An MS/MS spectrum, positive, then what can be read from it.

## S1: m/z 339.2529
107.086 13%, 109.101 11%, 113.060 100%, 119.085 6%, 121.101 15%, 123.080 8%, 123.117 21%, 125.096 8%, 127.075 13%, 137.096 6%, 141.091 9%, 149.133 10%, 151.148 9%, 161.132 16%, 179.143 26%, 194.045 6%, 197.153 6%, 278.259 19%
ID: Likely formula C20H34O4 ([M+H]+, ion C20H35O4+). Retention time: 262 s.
Peak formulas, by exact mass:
- 197.153 C12H21O2+
- 179.143 C12H19O+
- 161.132 C12H17+
- 151.148 C11H19+
- 149.133 C11H17+
- 141.091 C8H13O2+
- 137.096 C9H13O+
- 127.075 C7H11O2+
- 125.096 C8H13O+
- 123.117 C9H15+
- 123.080 C8H11O+
- 121.101 C9H13+
- 119.085 C9H11+
- 113.060 C6H9O2+
- 109.101 C8H13+
- 107.086 C8H11+

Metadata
Organism or sample type: Streptomyces sp.
Acquired on: Q Exactive
Study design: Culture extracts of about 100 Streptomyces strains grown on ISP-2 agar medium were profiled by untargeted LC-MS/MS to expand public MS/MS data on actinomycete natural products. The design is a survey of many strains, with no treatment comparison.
Medium: ISP-2 agar
Extract: methanol
Method: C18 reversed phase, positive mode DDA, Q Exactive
Time: 14 days
Material: culture extract
Study: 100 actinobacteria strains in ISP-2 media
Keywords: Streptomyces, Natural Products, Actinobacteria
